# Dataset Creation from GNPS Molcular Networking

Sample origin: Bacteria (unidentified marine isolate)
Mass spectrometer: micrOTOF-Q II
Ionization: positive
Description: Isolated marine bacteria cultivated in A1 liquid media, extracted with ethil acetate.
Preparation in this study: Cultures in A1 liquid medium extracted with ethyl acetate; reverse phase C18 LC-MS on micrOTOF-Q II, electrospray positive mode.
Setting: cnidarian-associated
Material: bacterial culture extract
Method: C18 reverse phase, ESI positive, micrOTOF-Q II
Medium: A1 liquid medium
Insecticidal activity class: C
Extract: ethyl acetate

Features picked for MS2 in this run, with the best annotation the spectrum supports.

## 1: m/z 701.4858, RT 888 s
[701.483,47] (C34H65N6O9+ (precursor)) / [543.369,6] / [542.367,32] (C29H52NO8+ (loss of C5H13N5O)) / [541.358,98] / [401.240,9] (C18H33N4O6+) / [362.246,18] / [361.245,100] / [341.245,24] / [102.089,16] / [100.037,7]
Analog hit: C2 acyl DFO-D | CCC(=O)N(O)CCCCCNC(=O)CCC(=O)N(O)CCCCCNC(=O)CCC(=O)N(O)CCCCCNC(C)=O | [M+H]+ | delta +84.0939 | +C6H12. Formula C34H64N6O9, [M+H]+. The scaffold is a hypothesis.

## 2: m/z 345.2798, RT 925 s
[328.276,33] (C23H36O+•) / [327.268,100] (C23H35O+ (loss of H2O)) / [313.101,8] / [309.219,8] / [303.112,9] / [293.205,13] / [257.111,8] / [117.070,7] / [105.070,18] (C8H9+) / [91.051,9]
Ion formula C23H37O2+; adduct and structure open. (p = 0.99).
Ranked candidates for C23H36O2 [M+H]+: Dimepregnen, CC(=O)C1C(C)CC2C3CC(C)C4=CC(O)CCC4(C)C3CCC21C: 22% | CC12CCC(O)CC1CCC1C2CCC23CCCC4(CO4)C2CCC13: 7% | C=CC1(O)CCC2(C)C(CCC3C2CCC2(C)C(C(C)=O)CCC32)C1: 3% | none of these: 68%

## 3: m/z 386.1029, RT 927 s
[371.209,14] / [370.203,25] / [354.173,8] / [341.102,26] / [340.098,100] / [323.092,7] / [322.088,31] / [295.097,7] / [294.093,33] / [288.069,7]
No annotation.

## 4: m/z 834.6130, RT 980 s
[819.592,14] / [818.581,38] (C48H82O10+•) / [817.581,18] (C48H81O10+ (loss of NH3)) / [427.323,36] (C31H41N+•) / [426.320,67] (C24H44NO5+) / [375.278,11] / [374.278,70] (C24H38O3+•) / [373.274,100] / [356.269,35] (C24H36O2+•) / [355.265,58]
Ion formula C48H84NO10+; adduct and structure open. Likely class: Steroids and steroid derivatives. (p = 0.97)

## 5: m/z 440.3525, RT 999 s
[440.352,100] (C29H46NO2+ (precursor)) / [382.343,2] (C27H44N+ (loss of C2H2O2)) / [381.331,9] / [380.329,31] (C27H42N+ (loss of C2H4O2)) / [98.093,12]
C29H46NO2+; most likely C29H45NO2 as [M+H]+. No structure assigned. (p = 0.98).
Ranked candidates for C29H45NO2 [M+H]+: CC(=O)OC1CCC2(C)C(=CCC3C2CCC2(C)C3CC3C2C(C)C2CCC(C)CN23)C1: 10% | CC(=O)OC1CC2C3CC=C4CC=CCC4(C)C3CCC2(C)C1C(C)C1CCC(C)CN1 (in silico): 3% | none of these: 87%

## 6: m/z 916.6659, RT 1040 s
[901.648,9] / [472.308,18] (C21H46NO10+) / [471.289,22] / [470.287,100] / [452.330,9] / [451.326,17] (C23H47O8+) / [450.321,17] (C26H44NO5+) / [416.302,11] / [415.303,20] (C23H43O6+) / [414.302,18] (C29H38N2+•)
Ion formula C52H90N3O10+; adduct and structure open. This ion alone may not settle the call. (p = 0.91)

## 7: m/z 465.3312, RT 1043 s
[448.306,11] (C26H42NO5+ (loss of NH3)) / [432.298,6] / [431.298,27] / [430.295,100] (C26H40NO4+ (loss of H2O + NH3)) / [414.298,5] / [413.284,5] / [412.284,22] (C26H38NO3+ (loss of 2 H2O + NH3)) / [355.262,11] (C24H35O2+ (loss of C2H10N2O3)) / [337.253,10] (C24H33O+ (loss of C2H12N2O4))
C26H45N2O5+; most likely C26H41NO5 as [M+NH4]+. No structure assigned. Likely class: Steroids and steroid derivatives. (p = 0.98)

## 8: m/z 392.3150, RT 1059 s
[357.299,29] / [356.295,100] (C24H38NO+ (loss of 2 H2O)) / [340.272,8] / [339.270,28] / [321.257,13] (C24H33+ (loss of H9NO3)) / [119.083,7] / [109.098,6] / [107.084,6] / [105.068,9]
C24H42NO3+; most likely C24H41NO3 as [M+H]+. No structure assigned. (p = 0.98).
Ranked candidates for C24H41NO3 [M+H]+: CC(CCC(N)=O)C1CCC2C3CCC4CC(O)CCC4(C)C3CC(O)C12C: 24% | CC(CCC(N)=O)C1CCC2C3C(O)CC4CC(O)CCC4(C)C3CCC12C: 11% | CC(CCC(N)=O)C1CCC2C3CC(O)C4CC(O)CCC4(C)C3CCC12C (in silico): 4% | none of these: 61%

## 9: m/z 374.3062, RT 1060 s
[357.294,33] / [357.093,10] / [356.293,100] (C24H38NO+ (loss of H2O)) / [355.259,21] / [340.272,7] / [339.269,37] (C24H35O+ (loss of H2O + NH3)) / [337.233,7] / [321.257,16] (C24H33+ (loss of 2 H2O + NH3)) / [119.083,7] / [105.067,11]
Ion formula C24H40NO2+; adduct and structure open. (p = 0.99).
Ranked candidates: CC(CCC(N)=O)C1CCC2C3CC=C4CC(O)CCC4(C)C3CCC12C as [M+H]+: 47% | CC(CCC(N)=O)C1CCC2C3CCC4CC(O)CCC4(C)C3CC(O)C12C as [M+H-H2O]+: 12% | none of these: 41%

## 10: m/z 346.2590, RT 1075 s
[312.223,8] / [311.222,40] (C18H31O4+ (loss of H2O + NH3)) / [294.215,22] / [293.211,100] (C18H29O3+ (loss of 2 H2O + NH3)) / [275.201,9] (C18H27O2+ (loss of H9NO3)) / [107.081,4]
C18H36NO5+; most likely C18H32O5 as [M+NH4]+. No structure assigned. (p = 0.93)

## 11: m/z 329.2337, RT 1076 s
[327.286,4] / [311.222,14] (C18H31O4+ (loss of H2O)) / [295.213,4] / [294.215,22] / [293.211,100] (C18H29O3+ (loss of 2 H2O)) / [275.199,19] (C18H27O2+ (loss of 3 H2O)) / [125.092,6]
Ion formula C18H33O5+; adduct and structure open. This ion alone may not settle the call. (p = 0.97)

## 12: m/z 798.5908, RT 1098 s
[409.313,43] / [408.308,97] (C24H42NO4+) / [392.286,47] / [391.285,100] (C27H37NO+•) / [374.272,18] / [373.273,39] (C24H37O3+) / [357.274,20] / [356.265,29] / [355.263,62] (C24H35O2+) / [337.251,26] (C24H33O+)
Ion formula C48H80NO8+; adduct and structure open. This ion alone may not settle the call. (p = 0.94)

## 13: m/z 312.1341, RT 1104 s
[312.134,37] (C17H18N3O3+ (precursor)) / [296.064,5] / [295.061,26] / [267.134,24] / [266.128,100] (C16H16N3O+ (loss of CH2O2)) / [167.062,13] / [140.048,12] (C10H6N+ (loss of C7H12N2O3)) / [105.031,4]
C17H18N3O3+; most likely C17H17N3O3 as [M+H]+. No structure assigned. (p = 1.00).
Ranked candidates for C17H17N3O3 [M+H]+: CC(C)C(NC(=O)c1cc2c(cn1)[nH]c1ccccc12)C(=O)O: 46% | none of these: 54%

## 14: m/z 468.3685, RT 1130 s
[416.324,21] / [415.321,63] (C27H43O3+ (loss of 2 H2O + NH3)) / [399.316,8] / [398.313,27] / [397.308,100] (C27H41O2+ (loss of H9NO3)) / [380.310,4] / [379.298,7] (C27H39O+ (loss of H11NO4)) / [361.292,4] (C20H41O5+ (loss of C7H9N)) / [337.155,5] / [105.070,7] (C8H9+)
C27H50NO5+; most likely C27H46O5 as [M+NH4]+. No structure assigned. (p = 0.90).
Ranked candidates for C27H46O5 [M+NH4]+: 1beta,3alpha,7alpha-trihydroxy-5beta-cholestan-26-oic acid, CC(CCCC(C)C1CCC2C3C(O)CC4CC(O)CC(O)C4(C)C3CCC12C)C(=O)O: 4% | CCC1C(O)C2C(CC(O)C3(C)C(C(C)CC(C)C(=O)O)CCC23)C2(C)CCC(O)CC12: 4% | 3alpha,7alpha,24-trihydroxy-5beta-cholestan-26-oic acid, CC(CCC(O)C(C)C(=O)O)C1CCC2C3C(O)CC4CC(O)CCC4(C)C3CCC12C: 3% | none of these: 89%

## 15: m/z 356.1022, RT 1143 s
[356.102,100] (C21H14N3O3+ (precursor)) / [338.088,24] / [329.107,12] / [328.105,34] (C20H14N3O2+ (loss of CO)) / [311.101,10] / [310.097,93] (C20H12N3O+ (loss of CH2O2)) / [283.095,8] / [282.104,33] / [281.097,36] / [255.090,17] (C18H11N2+ (loss of C3H3NO3))
C21H14N3O3+; most likely C21H13N3O3 as [M+H]+. No structure assigned. (p = 0.94).
Ranked candidates for C21H13N3O3 [M+H]+: O=C(O)c1cc2c([nH]c3ccccc32)c(=O)c(-c2c[nH]c3ccccc23)n1: 33% | Pityriacitrin B, O=C(O)c1cc2c([nH]c3ccccc32)c(C(=O)c2c[nH]c3ccccc23)n1: 4% | none of these: 63%

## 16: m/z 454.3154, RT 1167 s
[454.317,12] (C25H44NO6+ (precursor)) / [402.274,10] (C25H38O4+•) / [401.267,43] (C25H37O4+ (loss of 2 H2O + NH3)) / [373.272,14] (C24H37O3+ (loss of CH7NO3)) / [356.269,24] / [355.263,100] (C24H35O2+ (loss of CH9NO4)) / [105.066,5]
C25H44NO6+; most likely C25H40O6 as [M+NH4]+. No structure assigned. (p = 0.98).
Ranked candidates for C25H40O6 [M+NH4]+: CC(CCC(=O)O)C1CCC2C3C(O)CC4CC(OC=O)CCC4(C)C3CC(O)C12C (in silico): 8% | CC(CC(C(=O)O)C(=O)O)C1CCC2C3CCC4CC(O)CCC4(C)C3CC(O)C12C: 6% | none of these: 86%

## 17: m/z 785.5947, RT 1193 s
[376.290,7] / [375.288,17] (C24H39O3+) / [359.284,6] / [358.281,40] / [357.279,100] (C24H37O2+)
Putatively Deoxycholic acid (C24H40O4, [2M+H]+): CC(CCC(=O)O)C1CCC2C3CCC4CC(O)CCC4(C)C3CC(O)C12C Alternative with the same formula: ChenoDeoxyCholic acid (CC(CCC(=O)O)C1CCC2C3C(O)CC4CC(O)CCC4(C)C3CCC12C).

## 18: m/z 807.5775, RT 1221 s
[807.568,7] (C48H80NaO8+ (precursor)) / [457.305,9] (C30H42NaO2+) / [456.305,12] / [433.294,4] (C26H41O5+) / [417.284,10] (C22H41O7+) / [416.284,57] / [415.282,100]
Ion formula C48H80NaO8+; adduct and structure open. (p = 0.97)

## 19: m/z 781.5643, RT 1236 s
[781.560,13] (C48H77O8+ (precursor)) / [375.284,7] / [374.277,33] / [373.274,100] (C24H37O3+) / [357.276,23] (C24H37O2+) / [356.264,23] / [355.263,70] (C24H35O2+) / [338.256,8] / [337.252,27] (C24H33O+) / [319.242,6] (C24H31+)
Ion formula C48H77O8+; adduct and structure open. (p = 0.98)

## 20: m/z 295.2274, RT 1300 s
[279.220,7] / [278.223,30] (C18H30O2+•) / [277.217,100] (C18H29O2+ (loss of H2O)) / [260.210,5] / [259.210,7] / [119.084,6] / [109.069,7] / [105.071,7] / [95.080,8] / [91.050,11]
Ion formula C18H31O3+; adduct and structure open. (p = 0.99)

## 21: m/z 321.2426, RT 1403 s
[304.234,21] / [303.231,100] (C20H31O2+ (loss of H2O)) / [285.222,38] (C20H29O+ (loss of 2 H2O)) / [121.101,33] (C9H13+) / [119.086,23] / [109.098,18] / [107.084,59] / [105.070,51] (C8H9+) / [95.082,37] / [91.049,18]
Ion formula C20H33O3+; adduct and structure open. (p = 1.00)

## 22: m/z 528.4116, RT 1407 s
[528.407,24] (C26H58NO9+ (precursor)) / [513.388,6] / [512.386,23] / [511.383,100] (C26H55O9+ (loss of NH3)) / [467.361,5] / [372.233,6] / [371.226,34] (C16H35O9+ (loss of C10H23N)) / [327.199,8] (C14H31O8+) / [273.239,8] (C16H33O3+) / [133.086,14] (C6H13O3+)
C26H58NO9+; most likely C26H54O9 as [M+NH4]+. No structure assigned. (p = 0.97).
Ranked candidates for C26H54O9 [M+NH4]+: CCCCCCCCCCOCCOCCOCCOCCOCCOCCOCCOCCO: 48% | CC(C)CCCCCCCOCCOCCOCCOCCOCCOCCOCCOCCO: 5% | CCCCCC(CCC)COCCOCCOCCOCCOCCOCCOCCOCCO: 4% | none of these: 43%

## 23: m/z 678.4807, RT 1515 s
[678.478,100] (C35H68NO11+ (precursor)) / [663.461,4] / [662.453,20] / [661.451,51] (C35H65O11+ (loss of NH3)) / [535.311,6] (C26H47O11+ (loss of C9H21N)) / [503.268,4] / [335.256,5] (C21H35O3+) / [330.147,3] / [291.229,8] (C19H31O2+) / [133.085,3] (C6H13O3+)
C35H68NO11+; most likely C35H64O11 as [M+NH4]+. No structure assigned. (p = 0.92).
Ranked candidates for C35H64O11 [M+NH4]+: CCCCCCCCCc1ccc(OCCOCCOCCOCCOCCOCCOCCOCCOCCOCCO)cc1: 49% | CC(C)CCCCCCc1ccc(OCCOCCOCCOCCOCCOCCOCCOCCOCCOCCO)cc1: 4% | CCCCCCCCCc1ccccc1OCCOCCOCCOCCOCCOCCOCCOCCOCCOCCO: 4% | CC(C)C(C)CC(C)(C)c1ccc(OCCOCCOCCOCCOCCOCCOCCOCCOCCOCCO)cc1: 4% | CCCCCCC(C)(C)c1ccc(OCCOCCOCCOCCOCCOCCOCCOCCOCCOCCO)cc1: 4% | none of these: 35%

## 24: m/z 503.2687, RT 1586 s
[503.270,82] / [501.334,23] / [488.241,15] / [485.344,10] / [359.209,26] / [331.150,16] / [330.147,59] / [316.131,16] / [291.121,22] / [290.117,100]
No confident match or formula.

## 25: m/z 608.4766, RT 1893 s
[608.470,8] (C32H66NO9+ (precursor)) / [592.449,5] / [591.445,12] (C32H63O9+ (loss of NH3)) / [355.068,7] / [310.283,21] / [309.279,100] (C20H37O2+)
C32H66NO9+; most likely C32H62O9 as [M+NH4]+. No structure assigned. Likely class: Fatty Acyls. (p = 0.95).
Ranked candidates for C32H62O9 [M+NH4]+: CCCCCCCCC=CCCCCCCCC(=O)OCCOCCOCCOCCOCCOCCOCCO (in silico): 17% | none of these: 83%

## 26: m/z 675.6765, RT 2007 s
[339.346,25] / [338.342,100] (C22H44NO+) / [256.266,13]
Ion formula C44H87N2O2+; adduct and structure open. (p = 0.96)

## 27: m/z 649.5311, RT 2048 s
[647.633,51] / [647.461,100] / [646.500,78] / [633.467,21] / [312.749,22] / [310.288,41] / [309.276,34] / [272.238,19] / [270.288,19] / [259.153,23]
No confident match or formula.

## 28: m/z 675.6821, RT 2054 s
[340.345,5] / [339.345,26] / [338.342,100] (C22H44NO+) / [321.315,13] (C22H41O+)
Ion formula C44H87N2O2+; adduct and structure open. (p = 0.99)
